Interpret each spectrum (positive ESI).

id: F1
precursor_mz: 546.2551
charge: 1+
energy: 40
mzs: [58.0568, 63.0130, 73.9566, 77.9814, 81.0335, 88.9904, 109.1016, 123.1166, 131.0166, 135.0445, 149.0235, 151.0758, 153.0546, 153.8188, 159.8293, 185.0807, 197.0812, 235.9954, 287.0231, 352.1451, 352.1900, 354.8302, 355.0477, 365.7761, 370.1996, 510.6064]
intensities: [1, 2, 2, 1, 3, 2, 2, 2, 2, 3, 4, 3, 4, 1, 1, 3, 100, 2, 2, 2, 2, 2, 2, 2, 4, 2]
Ion C25H40NO12+, likely [M+NH4]+ of C25H36O12; structure open. (p = 0.91).
Peak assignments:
- 153.0546: C8H9O3+
- 197.0812: C10H13O4+

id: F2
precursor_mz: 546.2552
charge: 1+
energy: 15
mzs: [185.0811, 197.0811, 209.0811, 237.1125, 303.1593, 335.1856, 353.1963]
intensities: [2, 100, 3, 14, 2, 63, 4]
Ion C25H40NO12+, likely [M+NH4]+ of C25H36O12; structure open. (p = 0.89).
Peak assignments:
- 197.0811: C10H13O4+
- 237.1125: C13H17O4+
- 335.1856: C19H27O5+
- 353.1963: C19H29O6+

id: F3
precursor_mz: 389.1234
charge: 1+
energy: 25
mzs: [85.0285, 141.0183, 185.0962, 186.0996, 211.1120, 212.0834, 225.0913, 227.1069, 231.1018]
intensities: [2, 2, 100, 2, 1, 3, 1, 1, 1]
Ion formula probably C20H21O8+. (p = 0.76).
Peak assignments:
- 185.0962: C13H13O+

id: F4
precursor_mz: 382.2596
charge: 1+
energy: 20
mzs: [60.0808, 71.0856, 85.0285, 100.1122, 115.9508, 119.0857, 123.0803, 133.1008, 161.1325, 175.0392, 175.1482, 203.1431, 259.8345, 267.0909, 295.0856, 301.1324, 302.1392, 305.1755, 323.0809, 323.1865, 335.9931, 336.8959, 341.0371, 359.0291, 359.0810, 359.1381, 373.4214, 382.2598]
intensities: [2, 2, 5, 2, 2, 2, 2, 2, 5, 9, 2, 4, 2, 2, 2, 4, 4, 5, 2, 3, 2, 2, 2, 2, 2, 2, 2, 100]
CAR 14:3;O, C21H35NO5, [M+H]+; acylcarnitine by its class-specific fragments.
Peak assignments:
- 60.0808: C3H10N+
- 71.0856: C5H11+
- 85.0285: C4H5O2+
- 100.1122: C6H14N+
- 119.0857: C9H11+
- 123.0803: C8H11O+
- 133.1008: C10H13+
- 161.1325: C12H17+
- 175.0392: C10H7O3+
- 175.1482: C13H19+
- 203.1431: C14H19O+
- 305.1755: C18H25O4+ (C3H11NO lost)
- 323.1865: C18H27O5+ (C3H9N lost)
- 382.2598: C21H36NO5+ precursor

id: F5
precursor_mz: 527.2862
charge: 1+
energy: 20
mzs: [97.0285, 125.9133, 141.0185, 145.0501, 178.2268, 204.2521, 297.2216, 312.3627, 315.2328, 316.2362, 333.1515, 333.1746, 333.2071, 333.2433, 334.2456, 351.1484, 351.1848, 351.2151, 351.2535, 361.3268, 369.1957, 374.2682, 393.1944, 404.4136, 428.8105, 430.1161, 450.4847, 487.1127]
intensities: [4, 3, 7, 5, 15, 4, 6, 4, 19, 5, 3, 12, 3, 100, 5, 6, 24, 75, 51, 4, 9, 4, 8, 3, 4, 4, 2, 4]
Ion C27H43O10+, likely [M+H]+ of C27H42O10; structure open. Likely class: Steroids and steroid derivatives. (p = 0.93).
Candidates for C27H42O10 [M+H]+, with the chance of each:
- CC12CC(=O)C3C(CCC4CC(OC5OC(C(=O)O)C(O)C(O)C5O)CCC43C)C1CCC2C(O)CO (15%)
- CC12CCC(OC3OC(C(=O)O)C(O)C(O)C3O)CC1CCC1C2CCC2(C)C1CCC2(O)C(=O)CO (7%)
- none of these (78%)
Peak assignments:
- 141.0185: C6H5O4+
- 145.0501: C6H9O4+
- 297.2216: C21H29O+
- 315.2328: C21H31O2+
- 333.2433: C21H33O3+
- 351.2535: C21H35O4+

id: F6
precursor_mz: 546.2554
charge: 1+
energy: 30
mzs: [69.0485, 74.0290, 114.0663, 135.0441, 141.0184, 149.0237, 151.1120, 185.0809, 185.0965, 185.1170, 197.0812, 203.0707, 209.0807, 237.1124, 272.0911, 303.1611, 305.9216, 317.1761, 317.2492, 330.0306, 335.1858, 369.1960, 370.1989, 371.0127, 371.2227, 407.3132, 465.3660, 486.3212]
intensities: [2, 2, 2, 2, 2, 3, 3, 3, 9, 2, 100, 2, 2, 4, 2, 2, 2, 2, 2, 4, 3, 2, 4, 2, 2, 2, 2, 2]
Ion C25H40NO12+, likely [M+NH4]+ of C25H36O12; structure open. (p = 0.93).
Peak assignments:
- 185.0965: C13H13O+
- 197.0812: C10H13O4+
- 237.1124: C13H17O4+

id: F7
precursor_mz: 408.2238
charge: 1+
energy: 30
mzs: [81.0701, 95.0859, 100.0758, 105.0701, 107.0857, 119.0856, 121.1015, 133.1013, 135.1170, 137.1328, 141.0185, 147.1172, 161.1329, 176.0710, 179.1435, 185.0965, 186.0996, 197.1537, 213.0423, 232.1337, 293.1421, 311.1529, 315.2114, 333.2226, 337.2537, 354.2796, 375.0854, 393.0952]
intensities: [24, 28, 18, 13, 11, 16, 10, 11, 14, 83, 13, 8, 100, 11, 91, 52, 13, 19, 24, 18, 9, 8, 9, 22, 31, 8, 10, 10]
Ion C18H34NO9+, likely [M+NH4]+ of C18H30O9; structure open. (p = 0.96).
Peak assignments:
- 81.0701: C6H9+
- 95.0859: C7H11+
- 105.0701: C8H9+
- 107.0857: C8H11+
- 119.0856: C9H11+
- 121.1015: C9H13+
- 133.1013: C10H13+
- 135.1170: C10H15+
- 137.1328: C10H17+
- 141.0185: C6H5O4+
- 147.1172: C11H15+
- 161.1329: C12H17+
- 176.0710: C10H10NO2+
- 179.1435: C12H19O+
- 185.0965: C13H13O+
- 197.1537: C12H21O2+

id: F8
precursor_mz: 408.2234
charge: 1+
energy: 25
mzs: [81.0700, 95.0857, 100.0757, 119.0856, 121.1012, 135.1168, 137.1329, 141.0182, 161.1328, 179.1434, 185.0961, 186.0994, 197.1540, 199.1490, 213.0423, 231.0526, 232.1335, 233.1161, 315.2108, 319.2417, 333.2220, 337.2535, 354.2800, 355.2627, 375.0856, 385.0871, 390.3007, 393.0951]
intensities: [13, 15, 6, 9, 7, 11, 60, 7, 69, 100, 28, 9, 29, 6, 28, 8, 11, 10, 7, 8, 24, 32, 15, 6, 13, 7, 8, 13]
Ion C18H34NO9+, likely [M+NH4]+ of C18H30O9; structure open. (p = 0.97).
Peak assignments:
- 81.0700: C6H9+
- 95.0857: C7H11+
- 119.0856: C9H11+
- 121.1012: C9H13+
- 135.1168: C10H15+
- 137.1329: C10H17+
- 141.0182: C6H5O4+
- 161.1328: C12H17+
- 179.1434: C12H19O+
- 185.0961: C13H13O+
- 197.1540: C12H21O2+
- 199.1490: C15H19+

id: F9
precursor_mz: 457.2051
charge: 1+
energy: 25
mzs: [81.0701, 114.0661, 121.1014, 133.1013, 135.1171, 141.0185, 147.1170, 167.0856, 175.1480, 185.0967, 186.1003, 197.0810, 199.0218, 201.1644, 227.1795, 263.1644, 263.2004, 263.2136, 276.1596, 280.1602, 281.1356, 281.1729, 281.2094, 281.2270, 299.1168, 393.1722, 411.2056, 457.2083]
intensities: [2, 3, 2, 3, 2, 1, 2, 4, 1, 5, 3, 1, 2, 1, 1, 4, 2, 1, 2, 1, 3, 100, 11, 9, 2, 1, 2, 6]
Composition C20H34NaO10+; not identified further. This ion alone may not settle the call. (p = 0.93).
Peak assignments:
- 185.0967: C13H13O+
- 263.1644: C16H23O3+
- 281.1729: C14H26NaO4+
- 281.2094: C15H30NaO3+
- 457.2083: C20H34NaO10+ precursor

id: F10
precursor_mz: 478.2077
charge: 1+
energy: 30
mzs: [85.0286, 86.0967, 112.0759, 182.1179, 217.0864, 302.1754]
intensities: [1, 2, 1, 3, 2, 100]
Ion formula probably C24H32NO9+. (p = 0.86).
Peak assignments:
- 302.1754: C18H24NO3+

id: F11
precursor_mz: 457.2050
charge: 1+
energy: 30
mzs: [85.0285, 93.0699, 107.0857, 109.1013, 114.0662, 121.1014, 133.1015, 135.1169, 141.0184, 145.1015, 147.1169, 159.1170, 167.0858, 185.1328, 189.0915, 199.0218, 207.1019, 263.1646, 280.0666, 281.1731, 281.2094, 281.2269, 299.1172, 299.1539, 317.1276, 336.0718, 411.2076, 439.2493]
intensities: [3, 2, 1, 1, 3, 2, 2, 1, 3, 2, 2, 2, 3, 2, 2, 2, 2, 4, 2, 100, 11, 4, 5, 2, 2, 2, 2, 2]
Composition C20H34NaO10+; not identified further. This ion alone may not settle the call. (p = 0.94).
Peak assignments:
- 263.1646: C16H23O3+
- 281.1731: C14H26NaO4+
- 281.2094: C15H30NaO3+

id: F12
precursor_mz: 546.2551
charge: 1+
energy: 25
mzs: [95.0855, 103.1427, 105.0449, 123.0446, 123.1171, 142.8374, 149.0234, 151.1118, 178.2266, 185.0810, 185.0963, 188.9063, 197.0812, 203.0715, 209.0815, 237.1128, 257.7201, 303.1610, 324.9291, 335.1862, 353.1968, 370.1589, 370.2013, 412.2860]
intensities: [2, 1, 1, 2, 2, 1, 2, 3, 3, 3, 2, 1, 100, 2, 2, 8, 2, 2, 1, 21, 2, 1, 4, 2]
Ion C25H40NO12+, likely [M+NH4]+ of C25H36O12; structure open. (p = 0.96).
Peak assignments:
- 197.0812: C10H13O4+
- 237.1128: C13H17O4+
- 335.1862: C19H27O5+

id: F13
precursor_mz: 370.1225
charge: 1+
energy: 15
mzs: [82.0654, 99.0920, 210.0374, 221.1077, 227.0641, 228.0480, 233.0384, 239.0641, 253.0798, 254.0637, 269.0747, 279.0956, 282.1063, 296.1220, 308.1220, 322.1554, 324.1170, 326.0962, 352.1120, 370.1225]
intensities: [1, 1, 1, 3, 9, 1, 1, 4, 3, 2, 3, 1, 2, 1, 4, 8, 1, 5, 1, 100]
Ion C19H20N3O3S+, likely [M+H]+ of C19H19N3O3S; structure open. Likely class: Benzothiazepines. (p = 0.97).
Candidates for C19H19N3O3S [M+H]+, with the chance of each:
- O=C(O)C[N+]1([O-])CCN(C2=Nc3ccccc3Sc3ccccc32)CC1 (in silico) (12%)
- none of these (88%)
Peak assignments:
- 82.0654: C5H8N+
- 99.0920: C5H11N2+
- 210.0374: C13H8NS+
- 221.1077: C15H13N2+
- 227.0641: C13H11N2S+
- 228.0480: C13H10NOS+
- 233.0384: C11H9N2O2S+
- 239.0641: C14H11N2S+
- 253.0798: C15H13N2S+
- 254.0637: C15H12NOS+
- 269.0747: C15H13N2OS+
- 279.0956: C17H15N2S+ (C2H5NO3 lost)
- 282.1063: C16H16N3S+ (C3H4O3 lost)
- 296.1220: C17H18N3S+ (C2H2O3 lost)
- 308.1220: C18H18N3S+ (CH2O3 lost)
- 322.1554: C19H20N3O2+ (OS lost)
- 324.1170: C18H18N3OS+ (CH2O2 lost)
- 326.0962: C17H16N3O2S+ (C2H4O lost)
- 352.1120: C19H18N3O2S+ (H2O lost)
- 370.1225: C19H20N3O3S+ precursor

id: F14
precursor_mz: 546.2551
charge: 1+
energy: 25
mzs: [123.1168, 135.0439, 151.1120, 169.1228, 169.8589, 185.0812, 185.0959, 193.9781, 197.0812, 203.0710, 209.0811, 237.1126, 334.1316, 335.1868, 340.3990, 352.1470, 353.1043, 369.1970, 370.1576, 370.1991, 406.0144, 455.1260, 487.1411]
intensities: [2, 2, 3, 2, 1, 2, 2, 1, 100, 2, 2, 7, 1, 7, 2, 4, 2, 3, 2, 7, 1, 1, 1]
Ion C25H40NO12+, likely [M+NH4]+ of C25H36O12; structure open. (p = 0.95).
Peak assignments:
- 197.0812: C10H13O4+
- 237.1126: C13H17O4+
- 335.1868: C19H27O5+

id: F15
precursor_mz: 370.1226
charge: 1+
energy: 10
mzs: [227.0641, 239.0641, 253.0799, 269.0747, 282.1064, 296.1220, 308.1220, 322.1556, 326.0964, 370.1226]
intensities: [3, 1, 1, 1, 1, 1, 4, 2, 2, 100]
Ion C19H20N3O3S+, likely [M+H]+ of C19H19N3O3S; structure open. Likely class: Benzothiazepines. (p = 0.97).
Candidates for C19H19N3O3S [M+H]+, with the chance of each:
- O=C(O)C[N+]1([O-])CCN(C2=Nc3ccccc3Sc3ccccc32)CC1 (in silico) (12%)
- none of these (88%)
Peak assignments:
- 227.0641: C13H11N2S+
- 239.0641: C14H11N2S+
- 253.0799: C15H13N2S+
- 269.0747: C15H13N2OS+
- 282.1064: C16H16N3S+ (C3H4O3 lost)
- 296.1220: C17H18N3S+ (C2H2O3 lost)
- 308.1220: C18H18N3S+ (CH2O3 lost)
- 322.1556: C19H20N3O2+ (OS lost)
- 326.0964: C17H16N3O2S+ (C2H4O lost)
- 370.1226: C19H20N3O3S+ precursor

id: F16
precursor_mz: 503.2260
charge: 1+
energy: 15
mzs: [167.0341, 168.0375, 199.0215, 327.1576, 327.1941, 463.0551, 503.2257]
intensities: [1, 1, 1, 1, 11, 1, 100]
Ion C25H36NaO9+, likely [M+Na]+ of C25H36O9; structure open. (p = 0.91).
Candidates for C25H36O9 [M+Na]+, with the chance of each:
- 11-Oxo-androsterone glucuronide, CC12CC(=O)C3C(CCC4CC(OC5OC(C(=O)O)C(O)C(O)C5O)CCC43C)C1CCC2=O (10%)
- none of these (90%)
Peak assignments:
- 167.0341: C8H7O4+
- 199.0215: C6H8NaO6+
- 327.1576: C18H24NaO4+
- 327.1941: C19H28NaO3+
- 503.2257: C25H36NaO9+ precursor

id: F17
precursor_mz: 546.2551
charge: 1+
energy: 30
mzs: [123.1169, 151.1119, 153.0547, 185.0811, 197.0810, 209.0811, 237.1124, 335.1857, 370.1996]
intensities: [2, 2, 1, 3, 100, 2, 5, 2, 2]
Ion C25H40NO12+, likely [M+NH4]+ of C25H36O12; structure open. (p = 0.97).
Peak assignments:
- 197.0810: C10H13O4+
- 237.1124: C13H17O4+

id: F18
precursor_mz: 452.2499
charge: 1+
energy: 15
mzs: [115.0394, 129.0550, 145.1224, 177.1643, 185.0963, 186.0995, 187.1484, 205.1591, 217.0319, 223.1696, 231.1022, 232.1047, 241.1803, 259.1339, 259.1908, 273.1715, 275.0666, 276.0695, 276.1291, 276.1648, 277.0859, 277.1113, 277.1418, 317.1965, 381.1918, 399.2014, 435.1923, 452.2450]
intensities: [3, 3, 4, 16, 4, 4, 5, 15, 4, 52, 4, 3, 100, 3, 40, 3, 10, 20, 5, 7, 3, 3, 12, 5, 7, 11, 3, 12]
Ion C20H38NO10+, likely [M+NH4]+ of C20H34O10; structure open. (p = 0.97).
Peak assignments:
- 177.1643: C13H21+
- 185.0963: C13H13O+
- 187.1484: C14H19+
- 205.1591: C14H21O+
- 223.1696: C14H23O2+
- 241.1803: C14H25O3+
- 259.1908: C14H27O4+
- 317.1965: C16H29O6+
- 381.1918: C20H29O7+ (H9NO3 lost)
- 399.2014: C20H31O8+ (2 H2O + NH3 lost)
- 452.2450: C20H38NO10+ precursor

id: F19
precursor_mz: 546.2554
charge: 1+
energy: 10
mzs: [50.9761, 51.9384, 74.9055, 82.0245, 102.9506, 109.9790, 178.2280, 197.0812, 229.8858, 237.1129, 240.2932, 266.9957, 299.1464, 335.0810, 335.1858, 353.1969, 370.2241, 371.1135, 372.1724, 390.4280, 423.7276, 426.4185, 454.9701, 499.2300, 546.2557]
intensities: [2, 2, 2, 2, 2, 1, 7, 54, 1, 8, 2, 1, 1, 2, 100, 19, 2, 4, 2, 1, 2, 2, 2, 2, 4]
Ion C25H40NO12+, likely [M+NH4]+ of C25H36O12; structure open. (p = 0.94).
Peak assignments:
- 197.0812: C10H13O4+
- 237.1129: C13H17O4+
- 335.1858: C19H27O5+
- 353.1969: C19H29O6+
- 546.2557: C25H40NO12+ precursor

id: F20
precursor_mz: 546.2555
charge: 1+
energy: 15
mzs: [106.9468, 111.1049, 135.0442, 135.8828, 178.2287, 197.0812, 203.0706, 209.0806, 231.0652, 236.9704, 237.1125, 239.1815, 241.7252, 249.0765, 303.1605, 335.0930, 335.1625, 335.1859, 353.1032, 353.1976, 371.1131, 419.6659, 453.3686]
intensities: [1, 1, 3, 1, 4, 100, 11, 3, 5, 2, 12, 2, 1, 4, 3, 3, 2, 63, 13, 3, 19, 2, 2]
Ion C25H40NO12+, likely [M+NH4]+ of C25H36O12; structure open. (p = 0.92).
Peak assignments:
- 197.0812: C10H13O4+
- 203.0706: C12H11O3+
- 231.0652: C13H11O4+
- 237.1125: C13H17O4+
- 249.0765: C13H13O5+
- 335.1859: C19H27O5+

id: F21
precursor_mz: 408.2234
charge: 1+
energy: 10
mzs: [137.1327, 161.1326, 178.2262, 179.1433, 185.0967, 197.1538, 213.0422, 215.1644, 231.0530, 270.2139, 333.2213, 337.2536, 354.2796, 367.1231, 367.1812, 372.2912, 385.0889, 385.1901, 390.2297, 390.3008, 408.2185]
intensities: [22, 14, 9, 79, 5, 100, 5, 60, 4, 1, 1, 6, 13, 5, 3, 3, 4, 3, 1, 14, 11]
Ion C18H34NO9+, likely [M+NH4]+ of C18H30O9; structure open. (p = 0.94).
Peak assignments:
- 137.1327: C10H17+
- 161.1326: C12H17+
- 179.1433: C12H19O+
- 185.0967: C13H13O+
- 197.1538: C12H21O2+
- 215.1644: C12H23O3+

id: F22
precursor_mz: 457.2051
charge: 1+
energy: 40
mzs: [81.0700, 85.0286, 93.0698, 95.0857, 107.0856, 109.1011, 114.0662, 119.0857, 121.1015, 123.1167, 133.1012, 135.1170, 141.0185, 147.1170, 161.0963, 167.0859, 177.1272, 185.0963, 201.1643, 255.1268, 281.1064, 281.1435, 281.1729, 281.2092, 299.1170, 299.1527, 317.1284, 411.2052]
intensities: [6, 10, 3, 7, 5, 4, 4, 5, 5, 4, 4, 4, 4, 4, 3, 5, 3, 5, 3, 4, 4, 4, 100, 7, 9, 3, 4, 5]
Composition C20H34NaO10+; not identified further. This ion alone may not settle the call. (p = 0.93).
Peak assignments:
- 81.0700: C6H9+
- 85.0286: C4H5O2+
- 95.0857: C7H11+
- 107.0856: C8H11+
- 119.0857: C9H11+
- 121.1015: C9H13+
- 133.1012: C10H13+
- 135.1170: C10H15+
- 141.0185: C6H5O4+
- 167.0859: C13H11+
- 185.0963: C13H13O+
- 281.1729: C14H26NaO4+
- 281.2092: C15H30NaO3+

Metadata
Organism listed for the study: Homo sapiens
Data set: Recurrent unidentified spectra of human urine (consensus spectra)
